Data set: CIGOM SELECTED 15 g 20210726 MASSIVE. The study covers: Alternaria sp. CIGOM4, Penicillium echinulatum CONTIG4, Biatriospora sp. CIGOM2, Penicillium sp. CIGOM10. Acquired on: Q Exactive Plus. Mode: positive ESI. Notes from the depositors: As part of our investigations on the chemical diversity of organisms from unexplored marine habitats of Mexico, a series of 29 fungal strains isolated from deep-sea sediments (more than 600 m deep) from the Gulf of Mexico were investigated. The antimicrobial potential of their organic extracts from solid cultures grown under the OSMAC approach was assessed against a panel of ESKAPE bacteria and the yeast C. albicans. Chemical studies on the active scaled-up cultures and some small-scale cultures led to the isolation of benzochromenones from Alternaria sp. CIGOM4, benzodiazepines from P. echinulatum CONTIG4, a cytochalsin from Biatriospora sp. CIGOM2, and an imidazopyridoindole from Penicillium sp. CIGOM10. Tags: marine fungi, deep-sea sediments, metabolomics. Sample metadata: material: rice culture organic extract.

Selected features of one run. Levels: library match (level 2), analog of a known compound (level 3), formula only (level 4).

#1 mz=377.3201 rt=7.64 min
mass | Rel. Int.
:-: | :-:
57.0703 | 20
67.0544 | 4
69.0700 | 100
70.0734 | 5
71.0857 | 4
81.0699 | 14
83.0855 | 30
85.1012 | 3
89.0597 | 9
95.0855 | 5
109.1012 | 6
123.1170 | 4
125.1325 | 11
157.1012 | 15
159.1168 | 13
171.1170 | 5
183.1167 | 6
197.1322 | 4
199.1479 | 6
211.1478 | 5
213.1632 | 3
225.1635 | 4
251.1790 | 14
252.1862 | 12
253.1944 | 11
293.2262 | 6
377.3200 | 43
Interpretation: Composition C28H41+; not identified further. Estimated probability 1.00.
Assigned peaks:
- 57.0703 C4H9+
- 69.0700 C5H9+
- 71.0857 C5H11+
- 81.0699 C6H9+
- 83.0855 C6H11+
- 95.0855 C7H11+
- 109.1012 C8H13+
- 123.1170 C9H15+
- 125.1325 C9H17+
- 157.1012 C12H13+
- 159.1168 C12H15+
- 171.1170 C13H15+
- 183.1167 C14H15+
- 197.1322 C15H17+
- 199.1479 C15H19+
- 211.1478 C16H19+
- 251.1790 C19H23+
- 253.1944 C19H25+
- 293.2262 C22H29+ (C6H12 lost)
- 377.3200 precursor

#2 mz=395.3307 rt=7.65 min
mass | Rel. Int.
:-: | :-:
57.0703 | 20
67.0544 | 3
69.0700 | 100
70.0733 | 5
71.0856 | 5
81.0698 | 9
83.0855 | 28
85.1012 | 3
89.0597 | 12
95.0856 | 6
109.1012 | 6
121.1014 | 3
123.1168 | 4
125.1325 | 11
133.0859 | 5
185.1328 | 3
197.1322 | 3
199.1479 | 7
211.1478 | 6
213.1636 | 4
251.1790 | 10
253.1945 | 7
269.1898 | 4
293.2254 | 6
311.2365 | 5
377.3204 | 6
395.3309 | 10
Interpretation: Composition C28H43O+; not identified further. Another ion of the same compound would help confirm this. Estimated probability 0.94.
Assigned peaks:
- 57.0703 C4H9+
- 69.0700 C5H9+
- 71.0856 C5H11+
- 81.0698 C6H9+
- 83.0855 C6H11+
- 95.0856 C7H11+
- 109.1012 C8H13+
- 125.1325 C9H17+
- 199.1479 C15H19+
- 211.1478 C16H19+
- 213.1636 C16H21+
- 251.1790 C19H23+
- 253.1945 C19H25+
- 269.1898 C19H25O+
- 293.2254 C22H29+
- 311.2365 C22H31O+ (C6H12 lost)
- 377.3204 C28H41+ (H2O lost)
- 395.3309 precursor

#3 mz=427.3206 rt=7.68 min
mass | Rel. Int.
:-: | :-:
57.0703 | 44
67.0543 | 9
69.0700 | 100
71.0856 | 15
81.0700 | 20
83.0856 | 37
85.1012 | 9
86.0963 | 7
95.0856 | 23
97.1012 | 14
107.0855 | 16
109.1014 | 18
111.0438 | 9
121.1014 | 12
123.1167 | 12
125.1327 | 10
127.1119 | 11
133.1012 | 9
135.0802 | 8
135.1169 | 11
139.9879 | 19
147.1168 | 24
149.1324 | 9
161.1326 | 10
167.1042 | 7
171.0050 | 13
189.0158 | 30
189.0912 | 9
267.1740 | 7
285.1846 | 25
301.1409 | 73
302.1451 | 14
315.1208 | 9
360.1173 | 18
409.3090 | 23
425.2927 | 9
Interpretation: Composition C28H43O3+; not identified further. Estimated probability 1.00.
Assigned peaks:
- 57.0703 C4H9+
- 67.0543 C5H7+
- 69.0700 C5H9+
- 71.0856 C5H11+
- 81.0700 C6H9+
- 83.0856 C6H11+
- 85.1012 C6H13+
- 95.0856 C7H11+
- 97.1012 C7H13+
- 107.0855 C8H11+
- 109.1014 C8H13+
- 111.0438 C6H7O2+
- 121.1014 C9H13+
- 123.1167 C9H15+
- 125.1327 C9H17+
- 127.1119 C8H15O+
- 133.1012 C10H13+
- 135.0802 C9H11O+
- 135.1169 C10H15+
- 147.1168 C11H15+
- 149.1324 C11H17+
- 161.1326 C12H17+
- 189.0912 C12H13O2+
- 267.1740 C19H23O+
- 285.1846 C19H25O2+
- 409.3090 C28H41O2+ (H2O lost)

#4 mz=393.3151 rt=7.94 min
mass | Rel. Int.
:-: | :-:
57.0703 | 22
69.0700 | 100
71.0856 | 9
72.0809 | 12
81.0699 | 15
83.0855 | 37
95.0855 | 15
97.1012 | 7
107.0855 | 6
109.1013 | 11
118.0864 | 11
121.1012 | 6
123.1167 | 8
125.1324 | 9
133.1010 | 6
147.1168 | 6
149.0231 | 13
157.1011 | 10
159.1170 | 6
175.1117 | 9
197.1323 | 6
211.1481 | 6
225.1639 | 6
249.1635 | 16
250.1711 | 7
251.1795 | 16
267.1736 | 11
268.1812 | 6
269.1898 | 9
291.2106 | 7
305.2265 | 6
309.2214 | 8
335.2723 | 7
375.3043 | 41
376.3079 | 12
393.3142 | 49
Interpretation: Composition C28H41O+; not identified further. Estimated probability 0.97.
Assigned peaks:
- 57.0703 C4H9+
- 69.0700 C5H9+
- 71.0856 C5H11+
- 81.0699 C6H9+
- 83.0855 C6H11+
- 95.0855 C7H11+
- 97.1012 C7H13+
- 107.0855 C8H11+
- 109.1013 C8H13+
- 121.1012 C9H13+
- 123.1167 C9H15+
- 125.1324 C9H17+
- 133.1010 C10H13+
- 147.1168 C11H15+
- 157.1011 C12H13+
- 159.1170 C12H15+
- 175.1117 C12H15O+
- 197.1323 C15H17+
- 211.1481 C16H19+
- 225.1639 C17H21+
- 249.1635 C19H21+
- 251.1795 C19H23+
- 267.1736 C19H23O+
- 269.1898 C19H25O+
- 291.2106 C22H27+
- 305.2265 C23H29+ (C5H12O lost)
- 309.2214 C22H29O+ (C6H12 lost)
- 335.2723 C25H35+ (C3H6O lost)
- 375.3043 C28H39+ (H2O lost)
- 393.3142 precursor

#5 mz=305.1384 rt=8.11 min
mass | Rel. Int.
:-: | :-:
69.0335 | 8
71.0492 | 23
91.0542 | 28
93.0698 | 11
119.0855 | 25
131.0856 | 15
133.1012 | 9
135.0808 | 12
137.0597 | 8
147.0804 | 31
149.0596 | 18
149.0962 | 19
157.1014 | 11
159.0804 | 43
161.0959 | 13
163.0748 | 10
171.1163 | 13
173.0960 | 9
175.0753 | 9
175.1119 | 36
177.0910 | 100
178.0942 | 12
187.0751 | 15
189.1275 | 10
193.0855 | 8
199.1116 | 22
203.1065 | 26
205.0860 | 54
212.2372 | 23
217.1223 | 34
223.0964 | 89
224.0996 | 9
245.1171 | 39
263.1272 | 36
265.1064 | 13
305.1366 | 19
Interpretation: Tentative composition C17H21O5+. Estimated probability 0.78.
Assigned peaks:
- 69.0335 C4H5O+
- 71.0492 C4H7O+
- 91.0542 C7H7+
- 93.0698 C7H9+
- 119.0855 C9H11+
- 131.0856 C10H11+
- 133.1012 C10H13+
- 135.0808 C9H11O+
- 137.0597 C8H9O2+
- 147.0804 C10H11O+
- 149.0596 C9H9O2+
- 149.0962 C10H13O+
- 157.1014 C12H13+
- 159.0804 C11H11O+
- 161.0959 C11H13O+
- 163.0748 C10H11O2+
- 171.1163 C13H15+
- 173.0960 C12H13O+
- 175.0753 C11H11O2+
- 175.1119 C12H15O+
- 177.0910 C11H13O2+
- 187.0751 C12H11O2+
- 189.1275 C13H17O+
- 193.0855 C11H13O3+
- 199.1116 C14H15O+
- 203.1065 C13H15O2+
- 205.0860 C12H13O3+
- 217.1223 C14H17O2+ (C3H4O3 lost)
- 223.0964 C12H15O4+ (C5H6O lost)
- 245.1171 C15H17O3+ (C2H4O2 lost)
- 263.1272 C15H19O4+ (C2H2O lost)
- 265.1064 C14H17O5+ (C3H4 lost)
- 305.1366 precursor

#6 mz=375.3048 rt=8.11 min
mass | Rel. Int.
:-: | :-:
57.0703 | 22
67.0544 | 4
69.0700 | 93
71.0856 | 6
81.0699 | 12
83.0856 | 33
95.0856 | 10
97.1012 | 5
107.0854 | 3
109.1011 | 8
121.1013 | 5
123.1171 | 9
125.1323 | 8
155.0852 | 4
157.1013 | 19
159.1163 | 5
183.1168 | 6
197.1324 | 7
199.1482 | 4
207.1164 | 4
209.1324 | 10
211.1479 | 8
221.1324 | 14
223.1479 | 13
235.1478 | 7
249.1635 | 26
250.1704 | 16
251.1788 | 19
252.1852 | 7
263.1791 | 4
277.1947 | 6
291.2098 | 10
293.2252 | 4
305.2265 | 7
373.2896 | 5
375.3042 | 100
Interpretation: Composition C28H39+; not identified further. Estimated probability 1.00.
Assigned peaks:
- 57.0703 C4H9+
- 67.0544 C5H7+
- 69.0700 C5H9+
- 71.0856 C5H11+
- 81.0699 C6H9+
- 83.0856 C6H11+
- 95.0856 C7H11+
- 97.1012 C7H13+
- 109.1011 C8H13+
- 121.1013 C9H13+
- 123.1171 C9H15+
- 125.1323 C9H17+
- 155.0852 C12H11+
- 157.1013 C12H13+
- 159.1163 C12H15+
- 183.1168 C14H15+
- 197.1324 C15H17+
- 199.1482 C15H19+
- 209.1324 C16H17+
- 211.1479 C16H19+
- 221.1324 C17H17+
- 223.1479 C17H19+
- 235.1478 C18H19+
- 249.1635 C19H21+
- 251.1788 C19H23+
- 263.1791 C20H23+
- 277.1947 C21H25+ (C7H14 lost)
- 291.2098 C22H27+ (C6H12 lost)
- 305.2265 C23H29+ (C5H10 lost)
- 375.3042 precursor

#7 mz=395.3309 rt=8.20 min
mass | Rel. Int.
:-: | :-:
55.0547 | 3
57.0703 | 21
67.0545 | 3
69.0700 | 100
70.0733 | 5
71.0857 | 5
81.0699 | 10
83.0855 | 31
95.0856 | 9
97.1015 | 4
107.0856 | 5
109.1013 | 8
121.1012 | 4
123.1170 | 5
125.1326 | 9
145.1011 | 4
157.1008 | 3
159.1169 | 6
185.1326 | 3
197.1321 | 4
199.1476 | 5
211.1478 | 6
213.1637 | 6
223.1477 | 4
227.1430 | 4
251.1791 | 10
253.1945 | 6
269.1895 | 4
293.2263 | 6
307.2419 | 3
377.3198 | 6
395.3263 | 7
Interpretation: Composition C28H43O+; not identified further. Estimated probability 1.00.
Assigned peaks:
- 57.0703 C4H9+
- 69.0700 C5H9+
- 71.0857 C5H11+
- 81.0699 C6H9+
- 83.0855 C6H11+
- 95.0856 C7H11+
- 107.0856 C8H11+
- 109.1013 C8H13+
- 123.1170 C9H15+
- 125.1326 C9H17+
- 145.1011 C11H13+
- 159.1169 C12H15+
- 199.1476 C15H19+
- 211.1478 C16H19+
- 213.1637 C16H21+
- 227.1430 C16H19O+
- 251.1791 C19H23+
- 253.1945 C19H25+
- 269.1895 C19H25O+
- 293.2263 C22H29+
- 377.3198 C28H41+ (H2O lost)
- 395.3263 precursor

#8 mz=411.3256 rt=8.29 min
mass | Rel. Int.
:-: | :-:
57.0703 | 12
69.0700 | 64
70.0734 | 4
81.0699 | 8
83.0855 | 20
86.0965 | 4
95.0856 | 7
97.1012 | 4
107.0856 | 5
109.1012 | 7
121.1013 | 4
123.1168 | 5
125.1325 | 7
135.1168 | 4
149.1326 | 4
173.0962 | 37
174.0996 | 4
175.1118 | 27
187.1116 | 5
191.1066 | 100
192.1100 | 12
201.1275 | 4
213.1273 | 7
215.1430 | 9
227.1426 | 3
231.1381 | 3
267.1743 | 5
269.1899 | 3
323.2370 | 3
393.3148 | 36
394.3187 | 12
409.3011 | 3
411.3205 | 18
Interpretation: Tentative composition C28H43O2+. Another ion of the same compound would help confirm this. Estimated probability 0.74.
Assigned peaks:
- 57.0703 C4H9+
- 69.0700 C5H9+
- 81.0699 C6H9+
- 83.0855 C6H11+
- 95.0856 C7H11+
- 107.0856 C8H11+
- 109.1012 C8H13+
- 123.1168 C9H15+
- 125.1325 C9H17+
- 149.1326 C11H17+
- 173.0962 C12H13O+
- 175.1118 C12H15O+
- 187.1116 C13H15O+
- 191.1066 C12H15O2+
- 213.1273 C15H17O+
- 215.1430 C15H19O+
- 267.1743 C19H23O+
- 393.3148 C28H41O+ (H2O lost)

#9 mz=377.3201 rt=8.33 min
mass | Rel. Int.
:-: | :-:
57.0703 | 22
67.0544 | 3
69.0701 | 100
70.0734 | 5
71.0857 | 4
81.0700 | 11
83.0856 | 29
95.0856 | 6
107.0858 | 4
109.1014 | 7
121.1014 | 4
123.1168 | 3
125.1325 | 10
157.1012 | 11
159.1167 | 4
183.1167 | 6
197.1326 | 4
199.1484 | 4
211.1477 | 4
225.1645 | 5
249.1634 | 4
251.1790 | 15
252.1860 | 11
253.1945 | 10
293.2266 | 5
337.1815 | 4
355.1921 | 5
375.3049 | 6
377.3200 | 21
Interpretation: Composition C28H41+; not identified further. Class: Steroids and steroid derivatives. Estimated probability 1.00.
Assigned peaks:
- 57.0703 C4H9+
- 69.0701 C5H9+
- 81.0700 C6H9+
- 83.0856 C6H11+
- 95.0856 C7H11+
- 107.0858 C8H11+
- 109.1014 C8H13+
- 125.1325 C9H17+
- 157.1012 C12H13+
- 183.1167 C14H15+
- 199.1484 C15H19+
- 225.1645 C17H21+
- 249.1634 C19H21+
- 251.1790 C19H23+
- 253.1945 C19H25+
- 293.2266 C22H29+ (C6H12 lost)
- 377.3200 precursor

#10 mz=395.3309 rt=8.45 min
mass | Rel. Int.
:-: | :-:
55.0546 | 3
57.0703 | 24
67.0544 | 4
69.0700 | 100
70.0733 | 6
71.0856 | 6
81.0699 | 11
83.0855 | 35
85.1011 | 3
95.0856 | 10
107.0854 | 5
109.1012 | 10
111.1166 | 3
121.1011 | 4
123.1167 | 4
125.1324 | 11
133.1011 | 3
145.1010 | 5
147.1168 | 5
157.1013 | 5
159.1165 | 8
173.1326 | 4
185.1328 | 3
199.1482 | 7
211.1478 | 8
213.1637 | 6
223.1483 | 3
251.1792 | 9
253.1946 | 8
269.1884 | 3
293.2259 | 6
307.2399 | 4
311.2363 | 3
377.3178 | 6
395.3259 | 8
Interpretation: Composition C28H43O+; not identified further. Estimated probability 1.00.
Assigned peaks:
- 57.0703 C4H9+
- 67.0544 C5H7+
- 69.0700 C5H9+
- 71.0856 C5H11+
- 81.0699 C6H9+
- 83.0855 C6H11+
- 95.0856 C7H11+
- 107.0854 C8H11+
- 109.1012 C8H13+
- 121.1011 C9H13+
- 123.1167 C9H15+
- 125.1324 C9H17+
- 145.1010 C11H13+
- 147.1168 C11H15+
- 157.1013 C12H13+
- 159.1165 C12H15+
- 199.1482 C15H19+
- 211.1478 C16H19+
- 213.1637 C16H21+
- 251.1792 C19H23+
- 253.1946 C19H25+
- 293.2259 C22H29+

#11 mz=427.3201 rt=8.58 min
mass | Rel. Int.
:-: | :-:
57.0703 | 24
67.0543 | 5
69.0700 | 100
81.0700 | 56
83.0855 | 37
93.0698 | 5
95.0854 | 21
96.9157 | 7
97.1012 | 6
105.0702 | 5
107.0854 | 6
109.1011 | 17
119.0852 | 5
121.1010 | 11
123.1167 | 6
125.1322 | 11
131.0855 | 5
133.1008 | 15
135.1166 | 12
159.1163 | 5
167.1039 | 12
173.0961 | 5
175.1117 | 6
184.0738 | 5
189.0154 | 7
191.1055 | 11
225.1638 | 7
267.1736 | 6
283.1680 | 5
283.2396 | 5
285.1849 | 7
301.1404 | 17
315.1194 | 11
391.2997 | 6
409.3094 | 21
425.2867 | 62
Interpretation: Composition C28H43O3+; not identified further. Estimated probability 1.00.
Assigned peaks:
- 57.0703 C4H9+
- 67.0543 C5H7+
- 69.0700 C5H9+
- 81.0700 C6H9+
- 83.0855 C6H11+
- 93.0698 C7H9+
- 95.0854 C7H11+
- 97.1012 C7H13+
- 105.0702 C8H9+
- 107.0854 C8H11+
- 109.1011 C8H13+
- 119.0852 C9H11+
- 121.1010 C9H13+
- 123.1167 C9H15+
- 125.1322 C9H17+
- 131.0855 C10H11+
- 133.1008 C10H13+
- 135.1166 C10H15+
- 159.1163 C12H15+
- 173.0961 C12H13O+
- 175.1117 C12H15O+
- 225.1638 C17H21+
- 267.1736 C19H23O+
- 285.1849 C19H25O2+
- 391.2997 C28H39O+ (2 H2O lost)
- 409.3094 C28H41O2+ (H2O lost)

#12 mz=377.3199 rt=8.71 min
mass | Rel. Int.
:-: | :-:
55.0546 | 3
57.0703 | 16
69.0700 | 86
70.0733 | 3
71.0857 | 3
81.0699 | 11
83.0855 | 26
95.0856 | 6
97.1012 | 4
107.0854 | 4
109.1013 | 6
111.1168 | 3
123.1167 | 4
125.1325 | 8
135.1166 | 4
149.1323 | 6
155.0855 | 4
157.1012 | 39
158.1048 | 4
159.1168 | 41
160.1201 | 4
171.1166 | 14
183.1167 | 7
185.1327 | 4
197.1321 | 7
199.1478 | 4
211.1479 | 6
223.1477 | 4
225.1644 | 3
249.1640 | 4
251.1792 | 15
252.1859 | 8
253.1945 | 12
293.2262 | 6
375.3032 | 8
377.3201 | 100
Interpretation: Composition C28H41+; not identified further. Estimated probability 0.99.
Assigned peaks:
- 57.0703 C4H9+
- 69.0700 C5H9+
- 81.0699 C6H9+
- 83.0855 C6H11+
- 95.0856 C7H11+
- 97.1012 C7H13+
- 107.0854 C8H11+
- 109.1013 C8H13+
- 123.1167 C9H15+
- 125.1325 C9H17+
- 135.1166 C10H15+
- 149.1323 C11H17+
- 155.0855 C12H11+
- 157.1012 C12H13+
- 159.1168 C12H15+
- 171.1166 C13H15+
- 183.1167 C14H15+
- 185.1327 C14H17+
- 197.1321 C15H17+
- 199.1478 C15H19+
- 211.1479 C16H19+
- 223.1477 C17H19+
- 225.1644 C17H21+
- 249.1640 C19H21+
- 251.1792 C19H23+
- 253.1945 C19H25+
- 293.2262 C22H29+ (C6H12 lost)
- 377.3201 precursor

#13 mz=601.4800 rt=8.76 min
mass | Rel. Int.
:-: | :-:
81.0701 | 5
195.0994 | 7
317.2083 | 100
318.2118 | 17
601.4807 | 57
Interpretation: Unknown.

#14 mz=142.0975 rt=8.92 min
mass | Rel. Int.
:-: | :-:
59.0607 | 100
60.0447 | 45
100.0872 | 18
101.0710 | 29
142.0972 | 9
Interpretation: Likely formula C6H11N3O ([M+H]+, ion C6H12N3O+). Class: Carboxylic acids and derivatives. Estimated probability 0.93.
Assigned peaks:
- 59.0607 C2H7N2+ (C4H5NO lost)
- 60.0447 C2H6NO+ (C4H6N2 lost)
- 100.0872 C4H10N3+ (C2H2O lost)
- 101.0710 C4H9N2O+ (C2H3N lost)
- 142.0972 precursor

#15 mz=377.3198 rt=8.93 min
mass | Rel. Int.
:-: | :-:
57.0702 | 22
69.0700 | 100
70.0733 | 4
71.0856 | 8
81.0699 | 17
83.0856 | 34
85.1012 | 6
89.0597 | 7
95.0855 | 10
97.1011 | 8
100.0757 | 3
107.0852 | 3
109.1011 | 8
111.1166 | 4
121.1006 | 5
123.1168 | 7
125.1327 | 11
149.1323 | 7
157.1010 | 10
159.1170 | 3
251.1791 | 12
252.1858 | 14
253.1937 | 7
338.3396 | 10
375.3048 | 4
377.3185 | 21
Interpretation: Composition C28H41+; not identified further. Estimated probability 1.00.
Assigned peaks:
- 57.0702 C4H9+
- 69.0700 C5H9+
- 71.0856 C5H11+
- 81.0699 C6H9+
- 83.0856 C6H11+
- 85.1012 C6H13+
- 95.0855 C7H11+
- 97.1011 C7H13+
- 109.1011 C8H13+
- 121.1006 C9H13+
- 123.1168 C9H15+
- 125.1327 C9H17+
- 149.1323 C11H17+
- 157.1010 C12H13+
- 251.1791 C19H23+
- 377.3185 precursor

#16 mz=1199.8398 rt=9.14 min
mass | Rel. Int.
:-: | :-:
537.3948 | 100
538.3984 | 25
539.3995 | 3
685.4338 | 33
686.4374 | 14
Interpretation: No confident match or formula.

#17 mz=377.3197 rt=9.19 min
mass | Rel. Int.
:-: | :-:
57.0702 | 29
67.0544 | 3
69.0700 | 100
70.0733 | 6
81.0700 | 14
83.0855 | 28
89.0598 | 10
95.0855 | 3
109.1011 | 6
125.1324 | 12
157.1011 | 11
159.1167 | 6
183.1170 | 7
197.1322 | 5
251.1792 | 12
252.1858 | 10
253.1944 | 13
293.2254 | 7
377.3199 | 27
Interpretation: Composition C28H41+; not identified further. Class: Steroids and steroid derivatives. Estimated probability 1.00.
Assigned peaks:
- 57.0702 C4H9+
- 69.0700 C5H9+
- 81.0700 C6H9+
- 83.0855 C6H11+
- 109.1011 C8H13+
- 125.1324 C9H17+
- 157.1011 C12H13+
- 159.1167 C12H15+
- 183.1170 C14H15+
- 197.1322 C15H17+
- 251.1792 C19H23+
- 253.1944 C19H25+
- 293.2254 C22H29+ (C6H12 lost)
- 377.3199 precursor

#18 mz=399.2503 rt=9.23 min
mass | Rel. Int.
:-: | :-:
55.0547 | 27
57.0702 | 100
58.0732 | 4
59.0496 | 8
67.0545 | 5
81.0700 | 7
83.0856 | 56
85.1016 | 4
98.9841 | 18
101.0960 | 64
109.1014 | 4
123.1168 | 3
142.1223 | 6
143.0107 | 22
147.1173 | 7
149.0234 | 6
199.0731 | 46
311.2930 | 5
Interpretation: C18H39O7P, seen as [M+H]+. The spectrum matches Tri(butoxyethyl)phosphate, CCCCOCCOP(=O)(OCCOCCCC)OCCOCCCC (MSI level 2).
Assigned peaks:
- 55.0547 C4H7+
- 57.0702 C4H9+ from *CCCC
- 59.0496 C3H7O+
- 83.0856 C6H11+
- 98.9841 H4O4P+
- 101.0960 C6H13O+ from *CCOCCCC
- 143.0107 C2H8O5P+
- 199.0731 C6H16O5P+
